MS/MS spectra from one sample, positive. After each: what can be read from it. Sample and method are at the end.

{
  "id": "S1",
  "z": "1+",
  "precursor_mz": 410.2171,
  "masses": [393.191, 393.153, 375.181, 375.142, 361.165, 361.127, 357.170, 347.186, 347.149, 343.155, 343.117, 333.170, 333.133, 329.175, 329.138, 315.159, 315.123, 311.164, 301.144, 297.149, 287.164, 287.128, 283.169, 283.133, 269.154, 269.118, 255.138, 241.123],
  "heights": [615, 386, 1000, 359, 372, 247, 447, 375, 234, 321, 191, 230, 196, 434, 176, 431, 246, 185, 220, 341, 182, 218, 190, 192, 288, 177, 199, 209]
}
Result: Ion C21H32NO7+, likely [M+NH4]+ of C21H28O7; structure open. tR 418 s.
Fragment ions: 269.154 = C18H21O2+ | 283.133 = C18H19O3+ | 283.169 = C19H23O2+ | 287.164 = C18H23O3+ | 297.149 = C19H21O3+ | 301.144 = C18H21O4+ | 311.164 = C20H23O3+ | 315.123 = C18H19O5+ | 315.159 = C19H23O4+ | 329.138 = C19H21O5+ | 329.175 = C20H25O4+ | 333.133 = C18H21O6+ | 333.170 = C19H25O5+ | 343.155 = C20H23O5+ | 347.149 = C19H23O6+ | 347.186 = C20H27O5+ | 357.170 = C21H25O5+ | 361.165 = C20H25O6+ | 375.181 = C21H27O6+ | 393.191 = C21H29O7+

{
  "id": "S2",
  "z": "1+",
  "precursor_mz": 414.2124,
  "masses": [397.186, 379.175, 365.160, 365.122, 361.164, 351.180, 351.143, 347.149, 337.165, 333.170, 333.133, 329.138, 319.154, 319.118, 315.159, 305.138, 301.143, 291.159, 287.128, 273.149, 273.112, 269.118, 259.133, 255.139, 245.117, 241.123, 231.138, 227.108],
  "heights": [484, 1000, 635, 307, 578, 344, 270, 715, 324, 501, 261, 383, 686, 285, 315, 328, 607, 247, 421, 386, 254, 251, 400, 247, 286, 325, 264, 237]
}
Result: Ion C20H32NO8+, likely [M+NH4]+ of C20H28O8; structure open. tR 418 s.
Fragment ions: 227.108 = C15H15O2+ | 231.138 = C15H19O2+ | 255.139 = C17H19O2+ | 269.118 = C17H17O3+ | 273.149 = C17H21O3+ | 287.128 = C17H19O4+ | 291.159 = C17H23O4+ | 301.143 = C18H21O4+ | 305.138 = C17H21O5+ | 315.159 = C19H23O4+ | 319.118 = C17H19O6+ | 319.154 = C18H23O5+ | 329.138 = C19H21O5+ | 333.133 = C18H21O6+ | 333.170 = C19H25O5+ | 337.165 = C18H25O6+ | 347.149 = C19H23O6+ | 351.143 = C18H23O7+ | 351.180 = C19H27O6+ | 361.164 = C20H25O6+ | 365.160 = C19H25O7+ | 379.175 = C20H27O7+ | 397.186 = C20H29O8+

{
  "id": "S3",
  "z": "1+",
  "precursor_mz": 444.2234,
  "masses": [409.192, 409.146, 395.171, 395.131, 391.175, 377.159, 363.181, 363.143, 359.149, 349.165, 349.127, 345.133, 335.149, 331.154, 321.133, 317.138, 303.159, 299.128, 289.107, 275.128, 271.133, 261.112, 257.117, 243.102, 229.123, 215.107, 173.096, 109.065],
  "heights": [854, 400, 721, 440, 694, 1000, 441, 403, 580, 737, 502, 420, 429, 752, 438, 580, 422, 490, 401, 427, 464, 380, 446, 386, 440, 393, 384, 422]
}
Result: Ion C21H34NO9+, likely [M+NH4]+ of C21H30O9; structure open. tR 417 s.
Fragment ions: 109.065 = C7H9O+ | 173.096 = C12H13O+ | 215.107 = C14H15O2+ | 229.123 = C15H17O2+ | 243.102 = C15H15O3+ | 299.128 = C18H19O4+ | 303.159 = C18H23O4+ | 317.138 = C18H21O5+ | 331.154 = C19H23O5+ | 335.149 = C18H23O6+ | 345.133 = C19H21O6+ | 349.127 = C18H21O7+ | 349.165 = C19H25O6+ | 359.149 = C20H23O6+ | 363.143 = C19H23O7+ | 363.181 = C20H27O6+ | 377.159 = C20H25O7+ | 391.175 = C21H27O7+ | 395.171 = C20H27O8+

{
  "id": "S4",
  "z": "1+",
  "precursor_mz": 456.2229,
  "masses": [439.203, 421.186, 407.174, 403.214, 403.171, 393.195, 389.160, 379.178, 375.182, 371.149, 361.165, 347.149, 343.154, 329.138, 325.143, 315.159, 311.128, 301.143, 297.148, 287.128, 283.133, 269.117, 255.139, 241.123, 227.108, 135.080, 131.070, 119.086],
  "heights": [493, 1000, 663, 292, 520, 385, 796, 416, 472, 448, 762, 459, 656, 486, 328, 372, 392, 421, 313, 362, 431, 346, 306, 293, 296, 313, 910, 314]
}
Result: Ion C22H34NO9+, likely [M+NH4]+ of C22H30O9; structure open. tR 425 s.
Fragment ions: 119.086 = C9H11+ | 131.070 = C6H11O3+ | 135.080 = C9H11O+ | 227.108 = C15H15O2+ | 241.123 = C16H17O2+ | 297.148 = C19H21O3+ | 311.128 = C19H19O4+ | 315.159 = C19H23O4+ | 325.143 = C20H21O4+ | 329.138 = C19H21O5+ | 343.154 = C20H23O5+ | 347.149 = C19H23O6+ | 361.165 = C20H25O6+ | 371.149 = C21H23O6+ | 389.160 = C21H25O7+ | 421.186 = C22H29O8+

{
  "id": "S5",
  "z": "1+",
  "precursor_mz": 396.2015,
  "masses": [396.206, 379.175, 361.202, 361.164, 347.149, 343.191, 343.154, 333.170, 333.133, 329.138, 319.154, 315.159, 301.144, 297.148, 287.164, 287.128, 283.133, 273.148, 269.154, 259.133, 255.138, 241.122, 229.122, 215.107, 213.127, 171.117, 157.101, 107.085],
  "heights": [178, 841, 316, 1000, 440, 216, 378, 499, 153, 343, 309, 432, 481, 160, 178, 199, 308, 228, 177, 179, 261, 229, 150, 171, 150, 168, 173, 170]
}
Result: Ion C20H30NO7+, likely [M+NH4]+ of C20H26O7; structure open. tR 429 s.
Fragment ions: 107.085 = C8H11+ | 157.101 = C12H13+ | 171.117 = C13H15+ | 213.127 = C15H17O+ | 215.107 = C14H15O2+ | 229.122 = C15H17O2+ | 255.138 = C17H19O2+ | 259.133 = C16H19O3+ | 269.154 = C18H21O2+ | 273.148 = C17H21O3+ | 283.133 = C18H19O3+ | 287.128 = C17H19O4+ | 287.164 = C18H23O3+ | 297.148 = C19H21O3+ | 301.144 = C18H21O4+ | 315.159 = C19H23O4+ | 319.154 = C18H23O5+ | 329.138 = C19H21O5+ | 333.133 = C18H21O6+ | 333.170 = C19H25O5+ | 343.154 = C20H23O5+ | 347.149 = C19H23O6+ | 361.164 = C20H25O6+ | 379.175 = C20H27O7+ | 396.206 = precursor

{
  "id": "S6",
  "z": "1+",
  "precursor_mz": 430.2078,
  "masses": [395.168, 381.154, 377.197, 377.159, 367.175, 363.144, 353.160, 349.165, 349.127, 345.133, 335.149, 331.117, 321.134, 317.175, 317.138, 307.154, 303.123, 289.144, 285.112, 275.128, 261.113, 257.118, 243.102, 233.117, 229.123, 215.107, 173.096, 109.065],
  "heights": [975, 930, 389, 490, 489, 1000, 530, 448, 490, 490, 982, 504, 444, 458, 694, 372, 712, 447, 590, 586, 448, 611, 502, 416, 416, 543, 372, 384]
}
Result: Ion C20H32NO9+, likely [M+NH4]+ of C20H28O9; structure open. tR 420 s.
Fragment ions: 109.065 = C7H9O+ | 173.096 = C12H13O+ | 215.107 = C14H15O2+ | 229.123 = C15H17O2+ | 233.117 = C14H17O3+ | 285.112 = C17H17O4+ | 289.144 = C17H21O4+ | 303.123 = C17H19O5+ | 307.154 = C17H23O5+ | 317.138 = C18H21O5+ | 317.175 = C19H25O4+ | 321.134 = C17H21O6+ | 331.117 = C18H19O6+ | 335.149 = C18H23O6+ | 345.133 = C19H21O6+ | 349.127 = C18H21O7+ | 349.165 = C19H25O6+ | 353.160 = C18H25O7+ | 363.144 = C19H23O7+ | 367.175 = C19H27O7+ | 377.159 = C20H25O7+ | 381.154 = C19H25O8+

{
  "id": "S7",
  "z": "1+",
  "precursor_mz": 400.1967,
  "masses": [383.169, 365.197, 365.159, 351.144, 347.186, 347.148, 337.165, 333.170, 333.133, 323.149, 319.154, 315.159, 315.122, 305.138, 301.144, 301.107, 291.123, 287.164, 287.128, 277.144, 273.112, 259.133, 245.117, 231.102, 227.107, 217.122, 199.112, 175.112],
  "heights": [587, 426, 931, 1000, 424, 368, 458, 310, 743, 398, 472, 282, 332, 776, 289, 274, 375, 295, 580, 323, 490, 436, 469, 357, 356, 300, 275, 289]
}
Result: Ion C19H30NO8+, likely [M+NH4]+ of C19H26O8; structure open. tR 420 s.
Fragment ions: 175.112 = C12H15O+ | 199.112 = C14H15O+ | 217.122 = C14H17O2+ | 259.133 = C16H19O3+ | 273.112 = C16H17O4+ | 277.144 = C16H21O4+ | 287.128 = C17H19O4+ | 287.164 = C18H23O3+ | 291.123 = C16H19O5+ | 301.107 = C17H17O5+ | 301.144 = C18H21O4+ | 305.138 = C17H21O5+ | 315.122 = C18H19O5+ | 319.154 = C18H23O5+ | 323.149 = C17H23O6+ | 333.133 = C18H21O6+ | 337.165 = C18H25O6+ | 347.148 = C19H23O6+ | 351.144 = C18H23O7+ | 365.159 = C19H25O7+

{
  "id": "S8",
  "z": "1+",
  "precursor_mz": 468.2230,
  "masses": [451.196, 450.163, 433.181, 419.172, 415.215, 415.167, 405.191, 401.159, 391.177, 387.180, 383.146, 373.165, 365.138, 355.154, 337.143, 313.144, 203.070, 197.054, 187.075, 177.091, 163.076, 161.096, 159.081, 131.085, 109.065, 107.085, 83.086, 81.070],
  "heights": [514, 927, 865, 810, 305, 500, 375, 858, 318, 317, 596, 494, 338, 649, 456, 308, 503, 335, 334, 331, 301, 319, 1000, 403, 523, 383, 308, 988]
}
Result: Ion formula C23H34NO9+; adduct and structure open. tR 428 s.
Fragment ions: 81.070 = C6H9+ | 83.086 = C6H11+ | 107.085 = C8H11+ | 109.065 = C7H9O+ | 131.085 = C10H11+ | 159.081 = C11H11O+ | 161.096 = C11H13O+ | 163.076 = C10H11O2+ | 177.091 = C11H13O2+ | 187.075 = C12H11O2+ | 203.070 = C12H11O3+ | 337.143 = C21H21O4+ | 355.154 = C21H23O5+ | 365.138 = C22H21O5+ | 373.165 = C21H25O6+ | 387.180 = C22H27O6+ | 401.159 = C22H25O7+ | 405.191 = C22H29O7+ | 451.196 = C23H31O9+

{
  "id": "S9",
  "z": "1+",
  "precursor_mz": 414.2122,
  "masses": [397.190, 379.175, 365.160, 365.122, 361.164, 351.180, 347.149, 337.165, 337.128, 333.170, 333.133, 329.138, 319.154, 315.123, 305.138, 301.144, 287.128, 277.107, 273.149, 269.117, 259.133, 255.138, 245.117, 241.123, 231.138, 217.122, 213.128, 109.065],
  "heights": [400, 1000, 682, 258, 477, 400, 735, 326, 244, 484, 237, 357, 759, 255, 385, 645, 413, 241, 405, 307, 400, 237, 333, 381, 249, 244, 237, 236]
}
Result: Ion C20H32NO8+, likely [M+NH4]+ of C20H28O8; structure open. tR 431 s.
Fragment ions: 109.065 = C7H9O+ | 213.128 = C15H17O+ | 217.122 = C14H17O2+ | 231.138 = C15H19O2+ | 255.138 = C17H19O2+ | 269.117 = C17H17O3+ | 273.149 = C17H21O3+ | 287.128 = C17H19O4+ | 301.144 = C18H21O4+ | 305.138 = C17H21O5+ | 315.123 = C18H19O5+ | 319.154 = C18H23O5+ | 329.138 = C19H21O5+ | 333.133 = C18H21O6+ | 333.170 = C19H25O5+ | 337.128 = C17H21O7+ | 337.165 = C18H25O6+ | 347.149 = C19H23O6+ | 351.180 = C19H27O6+ | 361.164 = C20H25O6+ | 365.160 = C19H25O7+ | 379.175 = C20H27O7+

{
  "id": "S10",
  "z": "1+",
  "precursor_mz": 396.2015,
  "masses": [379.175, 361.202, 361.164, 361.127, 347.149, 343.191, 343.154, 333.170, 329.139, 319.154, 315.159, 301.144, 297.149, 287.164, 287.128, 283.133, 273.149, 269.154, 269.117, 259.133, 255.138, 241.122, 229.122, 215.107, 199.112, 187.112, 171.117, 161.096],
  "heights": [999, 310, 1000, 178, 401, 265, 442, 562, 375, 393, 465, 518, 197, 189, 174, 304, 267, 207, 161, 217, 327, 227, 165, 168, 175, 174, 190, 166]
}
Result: Ion C20H30NO7+, likely [M+NH4]+ of C20H26O7; structure open. tR 423 s.
Fragment ions: 161.096 = C11H13O+ | 171.117 = C13H15+ | 187.112 = C13H15O+ | 199.112 = C14H15O+ | 215.107 = C14H15O2+ | 229.122 = C15H17O2+ | 255.138 = C17H19O2+ | 259.133 = C16H19O3+ | 269.117 = C17H17O3+ | 269.154 = C18H21O2+ | 273.149 = C17H21O3+ | 283.133 = C18H19O3+ | 287.128 = C17H19O4+ | 287.164 = C18H23O3+ | 297.149 = C19H21O3+ | 301.144 = C18H21O4+ | 315.159 = C19H23O4+ | 319.154 = C18H23O5+ | 329.139 = C19H21O5+ | 333.170 = C19H25O5+ | 343.154 = C20H23O5+ | 347.149 = C19H23O6+ | 361.164 = C20H25O6+ | 379.175 = C20H27O7+

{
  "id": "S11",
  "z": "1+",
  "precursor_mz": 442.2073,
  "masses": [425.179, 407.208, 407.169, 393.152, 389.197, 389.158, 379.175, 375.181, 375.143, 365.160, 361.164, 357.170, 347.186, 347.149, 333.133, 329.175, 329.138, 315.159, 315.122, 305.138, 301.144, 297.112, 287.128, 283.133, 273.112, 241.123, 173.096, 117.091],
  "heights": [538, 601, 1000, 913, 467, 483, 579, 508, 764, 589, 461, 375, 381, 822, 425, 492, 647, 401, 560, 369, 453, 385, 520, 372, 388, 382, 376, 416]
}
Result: Ion C21H32NO9+, likely [M+NH4]+ of C21H28O9; structure open. tR 426 s.
Fragment ions: 117.091 = C6H13O2+ | 173.096 = C12H13O+ | 241.123 = C16H17O2+ | 283.133 = C18H19O3+ | 297.112 = C18H17O4+ | 301.144 = C18H21O4+ | 305.138 = C17H21O5+ | 315.122 = C18H19O5+ | 315.159 = C19H23O4+ | 329.138 = C19H21O5+ | 329.175 = C20H25O4+ | 333.133 = C18H21O6+ | 347.149 = C19H23O6+ | 347.186 = C20H27O5+ | 361.164 = C20H25O6+ | 365.160 = C19H25O7+ | 375.143 = C20H23O7+ | 379.175 = C20H27O7+ | 407.169 = C21H27O8+

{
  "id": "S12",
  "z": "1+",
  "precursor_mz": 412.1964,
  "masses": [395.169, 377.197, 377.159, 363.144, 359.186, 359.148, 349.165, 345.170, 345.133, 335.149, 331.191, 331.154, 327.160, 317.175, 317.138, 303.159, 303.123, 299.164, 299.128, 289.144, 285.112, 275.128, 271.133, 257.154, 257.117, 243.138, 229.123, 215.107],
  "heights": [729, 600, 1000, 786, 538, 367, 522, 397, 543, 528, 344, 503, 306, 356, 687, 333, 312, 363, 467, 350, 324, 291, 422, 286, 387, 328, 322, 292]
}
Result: Ion C20H30NO8+, likely [M+NH4]+ of C20H26O8; structure open. tR 425 s.
Fragment ions: 215.107 = C14H15O2+ | 229.123 = C15H17O2+ | 243.138 = C16H19O2+ | 257.154 = C17H21O2+ | 271.133 = C17H19O3+ | 275.128 = C16H19O4+ | 285.112 = C17H17O4+ | 289.144 = C17H21O4+ | 299.128 = C18H19O4+ | 299.164 = C19H23O3+ | 303.123 = C17H19O5+ | 303.159 = C18H23O4+ | 317.138 = C18H21O5+ | 317.175 = C19H25O4+ | 331.154 = C19H23O5+ | 335.149 = C18H23O6+ | 345.133 = C19H21O6+ | 349.165 = C19H25O6+ | 359.148 = C20H23O6+ | 363.144 = C19H23O7+ | 377.159 = C20H25O7+ | 395.169 = C20H27O8+

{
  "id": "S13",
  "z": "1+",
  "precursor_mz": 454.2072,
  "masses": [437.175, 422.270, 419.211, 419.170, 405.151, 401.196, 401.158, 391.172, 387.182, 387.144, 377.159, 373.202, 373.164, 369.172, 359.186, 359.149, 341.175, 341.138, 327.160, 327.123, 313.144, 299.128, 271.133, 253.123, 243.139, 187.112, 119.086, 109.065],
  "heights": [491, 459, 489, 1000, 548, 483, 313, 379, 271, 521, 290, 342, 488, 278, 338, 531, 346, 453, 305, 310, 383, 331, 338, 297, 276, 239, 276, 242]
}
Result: Ion C22H32NO9+, likely [M+NH4]+ of C22H28O9; structure open. tR 418 s.
Fragment ions: 109.065 = C7H9O+ | 119.086 = C9H11+ | 187.112 = C13H15O+ | 243.139 = C16H19O2+ | 271.133 = C17H19O3+ | 313.144 = C19H21O4+ | 327.123 = C19H19O5+ | 327.160 = C20H23O4+ | 341.138 = C20H21O5+ | 341.175 = C21H25O4+ | 359.149 = C20H23O6+ | 359.186 = C21H27O5+ | 373.164 = C21H25O6+ | 377.159 = C20H25O7+ | 387.144 = C21H23O7+ | 419.170 = C22H27O8+

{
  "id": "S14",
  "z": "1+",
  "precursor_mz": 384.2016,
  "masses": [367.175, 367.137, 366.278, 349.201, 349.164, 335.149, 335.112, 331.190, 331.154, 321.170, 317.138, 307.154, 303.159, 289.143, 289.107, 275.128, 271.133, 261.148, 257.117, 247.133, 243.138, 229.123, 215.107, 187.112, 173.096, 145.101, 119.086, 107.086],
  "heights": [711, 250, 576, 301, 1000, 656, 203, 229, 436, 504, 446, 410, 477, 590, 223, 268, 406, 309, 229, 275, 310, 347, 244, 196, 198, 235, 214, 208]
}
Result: Ion C19H30NO7+, likely [M+NH4]+ of C19H26O7; structure open. tR 427 s.
Fragment ions: 107.086 = C8H11+ | 119.086 = C9H11+ | 145.101 = C11H13+ | 173.096 = C12H13O+ | 187.112 = C13H15O+ | 243.138 = C16H19O2+ | 247.133 = C15H19O3+ | 257.117 = C16H17O3+ | 261.148 = C16H21O3+ | 271.133 = C17H19O3+ | 275.128 = C16H19O4+ | 289.107 = C16H17O5+ | 289.143 = C17H21O4+ | 303.159 = C18H23O4+ | 307.154 = C17H23O5+ | 317.138 = C18H21O5+ | 321.170 = C18H25O5+ | 331.154 = C19H23O5+ | 335.149 = C18H23O6+ | 349.164 = C19H25O6+ | 367.175 = C19H27O7+

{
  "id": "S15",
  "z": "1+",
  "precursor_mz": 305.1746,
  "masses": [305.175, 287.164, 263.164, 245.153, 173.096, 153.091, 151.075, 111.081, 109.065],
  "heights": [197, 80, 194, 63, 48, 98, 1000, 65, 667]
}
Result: Ion formula C18H25O4+; adduct and structure open. tR 432 s.
Fragment ions: 109.065 = C7H9O+ | 111.081 = C7H11O+ | 151.075 = C9H11O2+ | 153.091 = C9H13O2+ | 173.096 = C12H13O+ | 245.153 = C16H21O2+ | 263.164 = C16H23O3+ | 287.164 = C18H23O3+ | 305.175 = precursor

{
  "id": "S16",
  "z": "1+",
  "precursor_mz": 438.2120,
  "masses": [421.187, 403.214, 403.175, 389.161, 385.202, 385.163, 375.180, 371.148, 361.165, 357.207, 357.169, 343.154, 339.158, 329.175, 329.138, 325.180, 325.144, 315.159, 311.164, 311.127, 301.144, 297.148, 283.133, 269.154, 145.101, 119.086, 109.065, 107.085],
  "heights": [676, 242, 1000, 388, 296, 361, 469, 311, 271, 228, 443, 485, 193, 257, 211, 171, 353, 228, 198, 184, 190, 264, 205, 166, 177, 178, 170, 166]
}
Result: Ion C22H32NO8+, likely [M+NH4]+ of C22H28O8; structure open. Likely class: Prenol lipids. tR 420 s.
Fragment ions: 107.085 = C8H11+ | 109.065 = C7H9O+ | 119.086 = C9H11+ | 145.101 = C11H13+ | 269.154 = C18H21O2+ | 297.148 = C19H21O3+ | 301.144 = C18H21O4+ | 311.164 = C20H23O3+ | 315.159 = C19H23O4+ | 325.144 = C20H21O4+ | 325.180 = C21H25O3+ | 329.138 = C19H21O5+ | 329.175 = C20H25O4+ | 339.158 = C21H23O4+ | 343.154 = C20H23O5+ | 357.169 = C21H25O5+ | 361.165 = C20H25O6+ | 371.148 = C21H23O6+ | 375.180 = C21H27O6+ | 389.161 = C21H25O7+ | 403.175 = C22H27O7+

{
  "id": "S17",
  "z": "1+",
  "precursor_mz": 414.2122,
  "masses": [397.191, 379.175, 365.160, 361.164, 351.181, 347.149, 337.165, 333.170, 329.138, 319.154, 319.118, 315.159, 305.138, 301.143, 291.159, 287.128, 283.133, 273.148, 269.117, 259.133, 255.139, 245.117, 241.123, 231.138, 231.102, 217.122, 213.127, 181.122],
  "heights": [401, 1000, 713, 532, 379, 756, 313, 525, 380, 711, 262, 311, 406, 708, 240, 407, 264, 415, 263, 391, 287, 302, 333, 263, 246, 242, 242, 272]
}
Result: Ion C20H32NO8+, likely [M+NH4]+ of C20H28O8; structure open. tR 424 s.
Fragment ions: 181.122 = C11H17O2+ | 213.127 = C15H17O+ | 217.122 = C14H17O2+ | 231.138 = C15H19O2+ | 255.139 = C17H19O2+ | 269.117 = C17H17O3+ | 273.148 = C17H21O3+ | 283.133 = C18H19O3+ | 287.128 = C17H19O4+ | 291.159 = C17H23O4+ | 301.143 = C18H21O4+ | 305.138 = C17H21O5+ | 315.159 = C19H23O4+ | 319.118 = C17H19O6+ | 319.154 = C18H23O5+ | 329.138 = C19H21O5+ | 333.170 = C19H25O5+ | 337.165 = C18H25O6+ | 347.149 = C19H23O6+ | 351.181 = C19H27O6+ | 361.164 = C20H25O6+ | 365.160 = C19H25O7+ | 379.175 = C20H27O7+

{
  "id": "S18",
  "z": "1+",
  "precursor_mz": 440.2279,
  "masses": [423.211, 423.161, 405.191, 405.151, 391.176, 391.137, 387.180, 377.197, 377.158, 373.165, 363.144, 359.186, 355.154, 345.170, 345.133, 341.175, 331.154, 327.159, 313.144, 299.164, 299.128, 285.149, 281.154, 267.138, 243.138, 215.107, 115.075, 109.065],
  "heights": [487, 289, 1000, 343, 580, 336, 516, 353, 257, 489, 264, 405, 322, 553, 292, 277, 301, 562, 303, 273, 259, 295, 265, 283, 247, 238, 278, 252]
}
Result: Ion C22H34NO8+, likely [M+NH4]+ of C22H30O8; structure open. tR 431 s.
Fragment ions: 109.065 = C7H9O+ | 115.075 = C6H11O2+ | 215.107 = C14H15O2+ | 243.138 = C16H19O2+ | 281.154 = C19H21O2+ | 299.164 = C19H23O3+ | 313.144 = C19H21O4+ | 327.159 = C20H23O4+ | 331.154 = C19H23O5+ | 341.175 = C21H25O4+ | 345.133 = C19H21O6+ | 345.170 = C20H25O5+ | 355.154 = C21H23O5+ | 359.186 = C21H27O5+ | 363.144 = C19H23O7+ | 373.165 = C21H25O6+ | 377.197 = C21H29O6+ | 387.180 = C22H27O6+ | 391.176 = C21H27O7+ | 405.191 = C22H29O7+

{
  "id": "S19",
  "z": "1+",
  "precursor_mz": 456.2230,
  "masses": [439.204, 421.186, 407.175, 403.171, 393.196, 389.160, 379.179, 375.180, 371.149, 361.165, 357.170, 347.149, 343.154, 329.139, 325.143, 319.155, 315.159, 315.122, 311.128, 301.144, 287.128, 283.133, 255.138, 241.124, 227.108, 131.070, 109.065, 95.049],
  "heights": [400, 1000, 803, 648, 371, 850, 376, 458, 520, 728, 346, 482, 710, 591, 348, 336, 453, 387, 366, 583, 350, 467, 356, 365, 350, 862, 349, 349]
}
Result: Ion C22H34NO9+, likely [M+NH4]+ of C22H30O9; structure open. tR 419 s.
Fragment ions: 95.049 = C6H7O+ | 109.065 = C7H9O+ | 131.070 = C6H11O3+ | 227.108 = C15H15O2+ | 311.128 = C19H19O4+ | 315.159 = C19H23O4+ | 319.155 = C18H23O5+ | 325.143 = C20H21O4+ | 329.139 = C19H21O5+ | 343.154 = C20H23O5+ | 347.149 = C19H23O6+ | 357.170 = C21H25O5+ | 361.165 = C20H25O6+ | 371.149 = C21H23O6+ | 375.180 = C21H27O6+ | 389.160 = C21H25O7+ | 421.186 = C22H29O8+

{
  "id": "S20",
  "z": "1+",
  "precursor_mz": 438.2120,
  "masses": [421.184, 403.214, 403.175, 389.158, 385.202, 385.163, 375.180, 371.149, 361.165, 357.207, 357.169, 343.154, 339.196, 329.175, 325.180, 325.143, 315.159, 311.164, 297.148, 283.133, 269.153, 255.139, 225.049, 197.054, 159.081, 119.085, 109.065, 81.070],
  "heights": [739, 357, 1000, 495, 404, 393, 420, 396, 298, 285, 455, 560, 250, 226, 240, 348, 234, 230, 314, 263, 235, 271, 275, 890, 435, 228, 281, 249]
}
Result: Ion C22H32NO8+, likely [M+NH4]+ of C22H28O8; structure open. Likely class: Prenol lipids. tR 431 s.
Fragment ions: 81.070 = C6H9+ | 109.065 = C7H9O+ | 119.085 = C9H11+ | 159.081 = C11H11O+ | 255.139 = C17H19O2+ | 269.153 = C18H21O2+ | 297.148 = C19H21O3+ | 311.164 = C20H23O3+ | 315.159 = C19H23O4+ | 325.143 = C20H21O4+ | 325.180 = C21H25O3+ | 329.175 = C20H25O4+ | 343.154 = C20H23O5+ | 357.169 = C21H25O5+ | 361.165 = C20H25O6+ | 371.149 = C21H23O6+ | 375.180 = C21H27O6+ | 403.175 = C22H27O7+

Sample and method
Source given for the study: Ocean Environmental Samples
Acquired on: Q Exactive
Method: Q Exactive LC-MS
Study: 220420 PlumesBlooms EnvMetabOrbi
